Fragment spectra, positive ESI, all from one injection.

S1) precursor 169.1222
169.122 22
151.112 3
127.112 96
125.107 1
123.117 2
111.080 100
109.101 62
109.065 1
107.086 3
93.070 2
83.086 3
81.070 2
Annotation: Ion formula C10H17O2+; adduct and structure open. tR 4.5 min.
Peaks:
- 109.101 C8H13+
- 111.080 C7H11O+
- 127.112 C8H15O+
- 169.122 precursor

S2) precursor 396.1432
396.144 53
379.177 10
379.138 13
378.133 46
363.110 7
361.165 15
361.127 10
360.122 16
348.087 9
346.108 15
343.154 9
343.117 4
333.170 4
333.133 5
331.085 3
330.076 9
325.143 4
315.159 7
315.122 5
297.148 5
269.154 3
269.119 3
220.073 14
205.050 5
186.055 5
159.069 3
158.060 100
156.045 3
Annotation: Ion C22H22NO6+, likely [M+H]+ of C22H21NO6; structure open. tR 4.5 min.
Peaks:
- 158.060 C10H8NO+
- 186.055 C11H8NO2+
- 205.050 C11H9O4+
- 220.073 C12H12O4+•
- 297.148 C19H21O3+
- 315.122 C18H19O5+
- 330.076 C20H12NO4+
- 343.117 C19H19O6+
- 346.108 C21H16NO4+
- 348.087 C20H14NO5+
- 378.133 C22H20NO5+
- 396.144 precursor

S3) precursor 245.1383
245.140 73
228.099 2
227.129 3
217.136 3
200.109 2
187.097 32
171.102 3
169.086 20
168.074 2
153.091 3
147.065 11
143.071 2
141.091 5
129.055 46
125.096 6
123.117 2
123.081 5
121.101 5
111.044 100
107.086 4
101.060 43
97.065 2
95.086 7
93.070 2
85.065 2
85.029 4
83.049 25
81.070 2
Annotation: Ion formula C12H21O5+; adduct and structure open. tR 4.6 min.
Peaks:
- 83.049 C5H7O+
- 95.086 C7H11+
- 101.060 C5H9O2+
- 107.086 C8H11+
- 111.044 C6H7O2+
- 123.081 C8H11O+
- 125.096 C8H13O+
- 129.055 C6H9O3+
- 141.091 C8H13O2+
- 147.065 C6H11O4+
- 169.086 C9H13O3+
- 187.097 C9H15O4+
- 245.140 precursor

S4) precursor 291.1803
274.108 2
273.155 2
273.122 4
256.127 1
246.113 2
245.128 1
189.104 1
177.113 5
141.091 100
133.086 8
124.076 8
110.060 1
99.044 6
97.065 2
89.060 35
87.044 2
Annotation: Ion C14H27O6+, likely [M+H]+ of C14H26O6; structure open. tR 4.6 min.
Peaks:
- 89.060 C4H9O2+
- 99.044 C5H7O2+
- 133.086 C6H13O3+
- 141.091 C8H13O2+
- 177.113 C8H17O4+

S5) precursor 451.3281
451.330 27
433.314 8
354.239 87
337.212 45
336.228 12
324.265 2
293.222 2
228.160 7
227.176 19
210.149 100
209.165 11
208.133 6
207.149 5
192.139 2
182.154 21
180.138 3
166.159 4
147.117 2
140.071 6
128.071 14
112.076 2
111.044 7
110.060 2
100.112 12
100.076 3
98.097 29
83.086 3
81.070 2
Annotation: Ion C24H43N4O4+, likely [M+H]+ of C24H42N4O4; structure open. Class: Lactams. tR 4.6 min.
Peaks:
- 98.097 C6H12N+
- 100.112 C6H14N+
- 111.044 C6H7O2+
- 128.071 C6H10NO2+
- 140.071 C7H10NO2+
- 166.159 C11H20N+
- 182.154 C11H20NO+
- 207.149 C12H19N2O+
- 208.133 C12H18NO2+
- 209.165 C12H21N2O+
- 210.149 C12H20NO2+
- 227.176 C12H23N2O2+
- 228.160 C12H22NO3+
- 336.228 C18H30N3O3+
- 337.212 C18H29N2O4+
- 354.239 C18H32N3O4+
- 451.330 precursor
Possible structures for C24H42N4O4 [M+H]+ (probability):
- O=C1CCCCC(=O)NCCCCCCNC(=O)CCCCC(=O)NCCCCC=CN1 (in silico), p=0.15
- other, p=0.85

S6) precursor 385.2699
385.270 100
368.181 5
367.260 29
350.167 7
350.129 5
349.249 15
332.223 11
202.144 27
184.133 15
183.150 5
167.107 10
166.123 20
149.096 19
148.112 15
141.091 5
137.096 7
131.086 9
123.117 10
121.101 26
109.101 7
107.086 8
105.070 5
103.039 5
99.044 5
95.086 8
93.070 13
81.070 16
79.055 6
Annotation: Tentative composition C20H37N2O5+. tR 4.7 min.
Peaks:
- 79.055 C6H7+
- 81.070 C6H9+
- 93.070 C7H9+
- 95.086 C7H11+
- 99.044 C5H7O2+
- 103.039 C4H7O3+
- 105.070 C8H9+
- 107.086 C8H11+
- 109.101 C8H13+
- 123.117 C9H15+
- 131.086 C10H11+
- 137.096 C9H13O+
- 141.091 C8H13O2+
- 148.112 C10H14N+
- 149.096 C10H13O+
- 166.123 C10H16NO+
- 167.107 C10H15O2+
- 183.150 C10H19N2O+
- 184.133 C10H18NO2+
- 202.144 C10H20NO3+
- 332.223 C20H30NO3+
- 349.249 C20H33N2O3+
- 367.260 C20H35N2O4+
- 385.270 precursor

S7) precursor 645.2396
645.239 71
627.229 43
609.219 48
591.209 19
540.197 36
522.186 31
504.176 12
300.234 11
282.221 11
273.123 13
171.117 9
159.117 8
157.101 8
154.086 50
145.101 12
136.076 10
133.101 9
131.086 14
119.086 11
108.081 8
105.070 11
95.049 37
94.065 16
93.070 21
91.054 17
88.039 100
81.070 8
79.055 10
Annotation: Formula only (level 4): C29H31F3N8O6, [M+H]+. tR 4.7 min.
Peaks:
- 81.070 C6H9+
- 88.039 C3H6NO2+
- 91.054 C7H7+
- 93.070 C7H9+
- 94.065 C6H8N+
- 95.049 C6H7O+
- 105.070 C8H9+
- 108.081 C7H10N+
- 131.086 C10H11+
- 133.101 C10H13+
- 136.076 C8H10NO+
- 145.101 C11H13+
- 154.086 C8H12NO2+
- 159.117 C12H15+
- 540.197 C26H25F3N7O3+
- 591.209 C29H26F3N8O3+
- 609.219 C29H28F3N8O4+
- 627.229 C29H30F3N8O5+
- 645.239 precursor

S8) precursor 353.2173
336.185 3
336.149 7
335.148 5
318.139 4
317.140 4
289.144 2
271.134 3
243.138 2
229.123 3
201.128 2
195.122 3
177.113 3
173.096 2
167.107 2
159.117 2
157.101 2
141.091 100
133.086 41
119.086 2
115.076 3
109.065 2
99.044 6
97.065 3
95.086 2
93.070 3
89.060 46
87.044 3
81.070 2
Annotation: Ion C16H33O8+, likely [M+H]+ of C16H32O8; structure open. tR 4.8 min.
Peaks:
- 89.060 C4H9O2+
- 99.044 C5H7O2+
- 133.086 C6H13O3+
- 141.091 C8H13O2+

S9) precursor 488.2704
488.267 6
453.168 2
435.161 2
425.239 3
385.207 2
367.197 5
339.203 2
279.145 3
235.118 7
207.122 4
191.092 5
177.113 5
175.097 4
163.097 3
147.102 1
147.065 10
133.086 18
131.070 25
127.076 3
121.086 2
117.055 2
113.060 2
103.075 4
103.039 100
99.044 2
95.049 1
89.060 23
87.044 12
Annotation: Ion C20H42NO12+, likely [M+NH4]+ of C20H38O12; structure open. Class: Carboxylic acids and derivatives. tR 4.8 min.
Peaks:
- 87.044 C4H7O2+
- 89.060 C4H9O2+
- 103.039 C4H7O3+
- 131.070 C6H11O3+
- 133.086 C6H13O3+
- 147.065 C6H11O4+
- 177.113 C8H17O4+
- 191.092 C8H15O5+
- 207.122 C9H19O5+
- 235.118 C10H19O6+
- 367.197 C16H31O9+
- 488.267 precursor
Possible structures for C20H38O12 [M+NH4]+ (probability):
- COC(=O)CCOCCOCCOCCOCCOCCOCCOCCOCC(=O)O, p=0.24
- CC(=O)OCCOCCOCCOCCOCCOCCOCCOCCOCC(=O)O, p=0.17
- O=CCOCCOCCOCCOCCOCCOCCOCCOCCOCC(=O)O (in silico), p=0.03
- other, p=0.56

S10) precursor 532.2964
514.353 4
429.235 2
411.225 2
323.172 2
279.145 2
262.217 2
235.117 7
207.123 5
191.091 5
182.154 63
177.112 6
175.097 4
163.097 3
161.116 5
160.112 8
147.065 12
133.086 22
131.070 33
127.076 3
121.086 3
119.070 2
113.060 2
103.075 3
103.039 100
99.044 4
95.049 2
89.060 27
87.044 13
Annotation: Ion formula C22H46NO13+; adduct and structure open. tR 5.0 min.
Peaks:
- 87.044 C4H7O2+
- 89.060 C4H9O2+
- 103.039 C4H7O3+
- 131.070 C6H11O3+
- 133.086 C6H13O3+
- 147.065 C6H11O4+
- 160.112 C11H14N+
- 175.097 C8H15O4+
- 177.112 C8H17O4+
- 182.154 C11H20NO+
- 191.091 C8H15O5+
- 207.123 C9H19O5+
- 235.117 C10H19O6+

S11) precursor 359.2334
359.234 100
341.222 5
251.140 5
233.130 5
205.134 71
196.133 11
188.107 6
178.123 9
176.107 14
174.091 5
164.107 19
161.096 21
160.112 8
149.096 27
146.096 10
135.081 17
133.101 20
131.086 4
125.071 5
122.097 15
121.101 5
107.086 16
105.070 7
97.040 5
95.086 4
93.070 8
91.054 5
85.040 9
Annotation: Ion formula C21H31N2O3+; adduct and structure open. tR 5.1 min.
Peaks:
- 85.040 C3H5N2O+
- 91.054 C7H7+
- 93.070 C7H9+
- 95.086 C7H11+
- 97.040 C4H5N2O+
- 105.070 C8H9+
- 107.086 C8H11+
- 122.097 C8H12N+
- 125.071 C6H9N2O+
- 131.086 C10H11+
- 133.101 C10H13+
- 135.081 C9H11O+
- 146.096 C10H12N+
- 149.096 C10H13O+
- 160.112 C11H14N+
- 161.096 C11H13O+
- 164.107 C10H14NO+
- 174.091 C11H12NO+
- 176.107 C11H14NO+
- 178.123 C11H16NO+
- 188.107 C12H14NO+
- 196.133 C11H18NO2+
- 205.134 C12H17N2O+
- 233.130 C13H17N2O2+
- 251.140 C13H19N2O3+
- 359.234 precursor

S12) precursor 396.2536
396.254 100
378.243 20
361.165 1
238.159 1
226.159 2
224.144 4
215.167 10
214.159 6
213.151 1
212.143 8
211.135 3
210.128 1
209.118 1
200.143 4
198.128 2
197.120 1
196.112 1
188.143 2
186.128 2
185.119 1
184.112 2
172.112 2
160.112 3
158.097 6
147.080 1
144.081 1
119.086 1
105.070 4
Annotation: Ion C25H34NO3+, likely [M+H]+ of C25H33NO3; structure open. tR 5.2 min.
Peaks:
- 105.070 C8H9+
- 119.086 C9H11+
- 144.081 C10H10N+
- 147.080 C10H11O+
- 158.097 C11H12N+
- 160.112 C11H14N+
- 172.112 C12H14N+
- 184.112 C13H14N+
- 186.128 C13H16N+
- 188.143 C13H18N+
- 196.112 C14H14N+
- 198.128 C14H16N+
- 200.143 C14H18N+
- 209.118 C12H17O3+
- 210.128 C15H16N+
- 211.135 C15H17N+•
- 212.143 C15H18N+
- 214.159 C15H20N+
- 215.167 C15H21N+•
- 224.144 C16H18N+
- 226.159 C16H20N+
- 238.159 C17H20N+
- 378.243 C25H32NO2+
- 396.254 precursor

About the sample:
Source given for the study: Ocean Environmental Samples
Acquired on: Q Exactive
Study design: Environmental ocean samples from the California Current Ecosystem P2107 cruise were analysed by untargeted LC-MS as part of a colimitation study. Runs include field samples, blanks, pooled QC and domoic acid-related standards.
Method: Q Exactive
Study: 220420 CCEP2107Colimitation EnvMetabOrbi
